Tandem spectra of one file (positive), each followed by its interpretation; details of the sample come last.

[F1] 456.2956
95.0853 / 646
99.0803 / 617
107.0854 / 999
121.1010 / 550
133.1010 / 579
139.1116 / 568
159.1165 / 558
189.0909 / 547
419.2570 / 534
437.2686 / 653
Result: Likely formula C24H38O7 ([M+NH4]+, ion C24H42NO7+). (p = 0.95). Elutes at 4.0 min.
Fragment ions: 189.0909 = C12H13O2+ | 159.1165 = C12H15+ | 139.1116 = C9H15O+ | 133.1010 = C10H13+ | 107.0854 = C8H11+ | 99.0803 = C6H11O+ | 95.0853 = C7H11+

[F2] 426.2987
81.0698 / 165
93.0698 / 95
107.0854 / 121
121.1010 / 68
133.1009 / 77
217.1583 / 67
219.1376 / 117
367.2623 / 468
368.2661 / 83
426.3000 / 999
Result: Composition C27H40NO3+; not identified further. (p = 0.98). Elutes at 4.4 min.
Fragment ions: 426.3000 = precursor | 367.2623 = C25H35O2+ loss of C2H5NO | 219.1376 = C14H19O2+ | 217.1583 = C15H21O+ | 133.1009 = C10H13+ | 107.0854 = C8H11+ | 93.0698 = C7H9+ | 81.0698 = C6H9+

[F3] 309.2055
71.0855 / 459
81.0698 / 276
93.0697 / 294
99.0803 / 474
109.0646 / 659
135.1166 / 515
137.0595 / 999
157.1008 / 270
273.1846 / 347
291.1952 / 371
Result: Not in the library, but it fragments like FA 18:3;O offset by +13.9793 = +O -H2. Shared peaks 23, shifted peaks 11. Formula C18H28O4, [M+H]+. The formula is firmer than the structure. Elutes at 5.2 min.
Fragment ions: 291.1952 = C18H27O3+ loss of H2O | 135.1166 = C10H15+ | 109.0646 = C7H9O+ | 99.0803 = C6H11O+ | 93.0697 = C7H9+ | 81.0698 = C6H9+ | 71.0855 = C5H11+

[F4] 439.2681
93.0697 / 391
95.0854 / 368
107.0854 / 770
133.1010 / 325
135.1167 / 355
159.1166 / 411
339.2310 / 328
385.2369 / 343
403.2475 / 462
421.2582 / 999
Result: Composition C24H39O7+; not identified further. (p = 0.98). Elutes at 4.0 min.
Fragment ions: 421.2582 = C24H37O6+ loss of H2O | 403.2475 = C24H35O5+ loss of 2 H2O | 385.2369 = C24H33O4+ loss of 3 H2O | 339.2310 = C23H31O2+ | 159.1166 = C12H15+ | 135.1167 = C10H15+ | 133.1010 = C10H13+ | 107.0854 = C8H11+ | 95.0854 = C7H11+ | 93.0697 = C7H9+

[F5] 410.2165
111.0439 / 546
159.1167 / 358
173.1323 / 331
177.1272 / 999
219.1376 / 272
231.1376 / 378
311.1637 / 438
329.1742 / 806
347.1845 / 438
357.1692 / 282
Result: Likely formula C21H28O7 ([M+NH4]+, ion C21H32NO7+). (p = 1.00). Elutes at 4.2 min.
Fragment ions: 357.1692 = C21H25O5+ loss of 2 H2O + NH3 | 347.1845 = C20H27O5+ loss of CH5NO2 | 329.1742 = C20H25O4+ loss of CH7NO3 | 311.1637 = C20H23O3+ loss of CH9NO4 | 231.1376 = C15H19O2+ | 219.1376 = C14H19O2+ | 177.1272 = C12H17O+ | 173.1323 = C13H17+ | 159.1167 = C12H15+ | 111.0439 = C6H7O2+

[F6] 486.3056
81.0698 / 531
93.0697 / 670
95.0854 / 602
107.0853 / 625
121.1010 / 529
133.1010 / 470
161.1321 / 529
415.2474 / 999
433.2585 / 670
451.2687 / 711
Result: Likely formula C25H40O8 ([M+NH4]+, ion C25H44NO8+). (p = 0.98). Elutes at 4.5 min.
Fragment ions: 451.2687 = C25H39O7+ loss of H2O + NH3 | 433.2585 = C25H37O6+ loss of 2 H2O + NH3 | 415.2474 = C25H35O5+ loss of H9NO3 | 161.1321 = C12H17+ | 133.1010 = C10H13+ | 107.0853 = C8H11+ | 95.0854 = C7H11+ | 93.0697 = C7H9+ | 81.0698 = C6H9+

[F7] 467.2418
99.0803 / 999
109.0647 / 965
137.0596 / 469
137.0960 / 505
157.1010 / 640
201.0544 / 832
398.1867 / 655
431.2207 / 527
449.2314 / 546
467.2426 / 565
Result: Tentative composition C28H35O6+. (p = 0.84). Elutes at 4.4 min.
Fragment ions: 467.2426 = precursor | 449.2314 = C28H33O5+ loss of H2O | 431.2207 = C28H31O4+ loss of 2 H2O | 398.1867 = C27H26O3+• | 201.0544 = C12H9O3+ | 157.1010 = C12H13+ | 137.0960 = C9H13O+ | 137.0596 = C8H9O2+ | 109.0647 = C7H9O+ | 99.0803 = C6H11O+

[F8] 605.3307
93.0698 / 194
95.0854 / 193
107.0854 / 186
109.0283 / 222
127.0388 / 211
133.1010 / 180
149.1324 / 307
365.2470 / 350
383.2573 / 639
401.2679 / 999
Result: Likely formula C33H48O10 ([M+H]+, ion C33H49O10+). (p = 0.97). Elutes at 4.3 min.
Fragment ions: 401.2679 = C25H37O4+ | 383.2573 = C25H35O3+ | 365.2470 = C25H33O2+ | 149.1324 = C11H17+ | 133.1010 = C10H13+ | 127.0388 = C6H7O3+ | 109.0283 = C6H5O2+ | 107.0854 = C8H11+ | 95.0854 = C7H11+ | 93.0698 = C7H9+

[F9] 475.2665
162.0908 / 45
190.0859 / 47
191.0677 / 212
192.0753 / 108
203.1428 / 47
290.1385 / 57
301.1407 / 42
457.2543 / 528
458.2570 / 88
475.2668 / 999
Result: Likely formula C25H40O7 ([M+Na]+, ion C25H40NaO7+). (p = 0.93). Elutes at 4.3 min.
Fragment ions: 475.2668 = precursor | 457.2543 = C25H38NaO6+ loss of H2O | 301.1407 = C16H22NaO4+ | 203.1428 = C14H19O+ | 191.0677 = C9H12NaO3+

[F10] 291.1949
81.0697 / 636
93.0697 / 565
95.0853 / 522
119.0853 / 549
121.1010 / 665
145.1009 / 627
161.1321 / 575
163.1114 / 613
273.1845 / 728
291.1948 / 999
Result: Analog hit: FA 18:3;O | [M+H-H2O]+ | delta +13.9793 | +O -H2. (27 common, 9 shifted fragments) Ion formula C18H27O3+. Probably CH2 oxidized to a carbonyl; the site is not known. The formula is firmer than the structure. Elutes at 4.6 min.
Fragment ions: 291.1948 = precursor | 273.1845 = C18H25O2+ loss of H2O | 163.1114 = C11H15O+ | 161.1321 = C12H17+ | 145.1009 = C11H13+ | 119.0853 = C9H11+ | 95.0853 = C7H11+ | 93.0697 = C7H9+ | 81.0697 = C6H9+

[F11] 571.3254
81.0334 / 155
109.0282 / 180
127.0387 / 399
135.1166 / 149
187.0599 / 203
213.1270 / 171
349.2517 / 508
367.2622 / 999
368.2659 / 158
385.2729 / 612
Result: Tentative composition C33H47O8+. (p = 0.85). Elutes at 5.3 min.
Fragment ions: 385.2729 = C25H37O3+ | 367.2622 = C25H35O2+ | 349.2517 = C25H33O+ | 213.1270 = C15H17O+ | 187.0599 = C8H11O5+ | 135.1166 = C10H15+ | 127.0387 = C6H7O3+ | 109.0282 = C6H5O2+ | 81.0334 = C5H5O+

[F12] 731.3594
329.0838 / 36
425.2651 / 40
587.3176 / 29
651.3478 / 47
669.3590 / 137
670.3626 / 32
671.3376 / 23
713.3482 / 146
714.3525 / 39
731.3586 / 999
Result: Likely formula C37H56O13 ([M+Na]+, ion C37H56NaO13+). (p = 0.99). Elutes at 5.1 min.
Fragment ions: 731.3586 = precursor | 713.3482 = C37H54NaO12+ loss of H2O | 671.3376 = C35H52NaO11+ loss of C2H4O2 | 669.3590 = C36H54NaO10+ loss of CH2O3 | 651.3478 = C36H52NaO9+ loss of CH4O4 | 587.3176 = C31H48NaO9+ | 425.2651 = C25H38NaO4+ | 329.0838 = C12H18NaO9+

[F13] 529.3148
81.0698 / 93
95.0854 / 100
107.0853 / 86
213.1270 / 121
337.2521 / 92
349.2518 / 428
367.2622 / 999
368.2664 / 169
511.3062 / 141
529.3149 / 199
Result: Composition C31H45O7+; not identified further. (p = 0.99). Elutes at 4.9 min.
Fragment ions: 529.3149 = precursor | 511.3062 = C31H43O6+ loss of H2O | 367.2622 = C25H35O2+ | 349.2518 = C25H33O+ | 337.2521 = C24H33O+ | 213.1270 = C15H17O+ | 107.0853 = C8H11+ | 95.0854 = C7H11+ | 81.0698 = C6H9+

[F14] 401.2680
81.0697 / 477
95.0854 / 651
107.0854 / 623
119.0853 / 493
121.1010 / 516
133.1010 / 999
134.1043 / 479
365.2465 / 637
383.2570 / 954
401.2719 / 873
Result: No annotation. Elutes at 4.7 min.

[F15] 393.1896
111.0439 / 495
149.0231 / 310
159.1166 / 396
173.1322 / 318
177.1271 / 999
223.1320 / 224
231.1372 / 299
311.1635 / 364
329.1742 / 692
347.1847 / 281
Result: Composition C21H29O7+; not identified further. (p = 1.00). Elutes at 4.2 min.
Fragment ions: 347.1847 = C20H27O5+ loss of CH2O2 | 329.1742 = C20H25O4+ loss of CH2O2 + H2O | 311.1635 = C20H23O3+ loss of CH6O4 | 231.1372 = C15H19O2+ | 223.1320 = C13H19O3+ | 177.1271 = C12H17O+ | 173.1322 = C13H17+ | 159.1166 = C12H15+ | 149.0231 = C8H5O3+ | 111.0439 = C6H7O2+

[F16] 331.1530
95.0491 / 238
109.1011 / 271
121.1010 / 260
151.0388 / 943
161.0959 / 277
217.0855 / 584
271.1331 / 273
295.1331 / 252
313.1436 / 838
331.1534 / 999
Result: Composition C19H23O5+; not identified further. (p = 0.99). Elutes at 4.2 min.
Fragment ions: 331.1534 = precursor | 313.1436 = C19H21O4+ loss of H2O | 295.1331 = C19H19O3+ loss of 2 H2O | 271.1331 = C17H19O3+ loss of C2H4O2 | 217.0855 = C13H13O3+ | 161.0959 = C11H13O+ | 151.0388 = C8H7O3+ | 109.1011 = C8H13+ | 95.0491 = C6H7O+

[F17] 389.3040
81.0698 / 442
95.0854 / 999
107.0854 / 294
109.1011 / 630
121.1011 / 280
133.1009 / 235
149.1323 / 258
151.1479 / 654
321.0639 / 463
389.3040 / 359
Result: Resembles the [M+H-H2O]+ spectrum of terpestacin (CC1=CCC2(C)C(=O)C(O)=C(C(C)CO)C2CC=C(C)C(O)CCC(C)=CCC1, m/z 385.2737); the precursor differs by +H4. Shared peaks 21, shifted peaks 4. Ion formula C25H41O3+. Treat the relationship as a lead only. Elutes at 4.3 min.
Fragment ions: 389.3040 = precursor | 151.1479 = C11H19+ | 149.1323 = C11H17+ | 133.1009 = C10H13+ | 109.1011 = C8H13+ | 107.0854 = C8H11+ | 95.0854 = C7H11+ | 81.0698 = C6H9+

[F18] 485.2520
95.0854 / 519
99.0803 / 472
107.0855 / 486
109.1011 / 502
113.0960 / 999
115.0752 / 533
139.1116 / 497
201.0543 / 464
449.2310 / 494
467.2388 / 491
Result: Composition C28H37O7+; not identified further. (p = 0.95). Elutes at 4.4 min.
Fragment ions: 449.2310 = C28H33O5+ loss of 2 H2O | 201.0543 = C12H9O3+ | 139.1116 = C9H15O+ | 115.0752 = C6H11O2+ | 113.0960 = C7H13O+ | 109.1011 = C8H13+ | 107.0855 = C8H11+ | 99.0803 = C6H11O+ | 95.0854 = C7H11+

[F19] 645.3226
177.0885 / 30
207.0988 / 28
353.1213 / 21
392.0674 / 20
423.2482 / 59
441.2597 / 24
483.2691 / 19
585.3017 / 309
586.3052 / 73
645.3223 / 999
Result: Likely formula C33H50O11 ([M+Na]+, ion C33H50NaO11+). (p = 0.96). Elutes at 4.6 min.
Fragment ions: 645.3223 = precursor | 585.3017 = C31H46NaO9+ loss of C2H4O2 | 441.2597 = C25H38NaO5+ | 353.1213 = C15H22NaO8+ | 207.0988 = C10H16NaO3+ | 177.0885 = C9H14NaO2+

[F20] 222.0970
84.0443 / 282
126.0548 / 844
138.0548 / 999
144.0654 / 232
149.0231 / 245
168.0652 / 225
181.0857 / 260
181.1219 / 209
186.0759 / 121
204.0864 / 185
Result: Composition C8H16NO6+; not identified further. This ion alone may not settle the call. (p = 0.97). Elutes at 4.7 min.
Fragment ions: 204.0864 = C8H14NO5+ loss of H2O | 186.0759 = C8H12NO4+ loss of 2 H2O | 168.0652 = C8H10NO3+ loss of 3 H2O | 144.0654 = C6H10NO3+ loss of C2H6O3 | 138.0548 = C7H8NO2+ loss of CH8O4 | 126.0548 = C6H8NO2+ loss of C2H8O4 | 84.0443 = C4H6NO+

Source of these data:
Organism: Alternaria
Mass spectrometer: Q Exactive
Extract: ethyl acetate
Method: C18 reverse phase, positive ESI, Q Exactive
Time: 3 weeks
Material: fungal culture extract
Data set: Chemical and Genetic Fungal Diversity
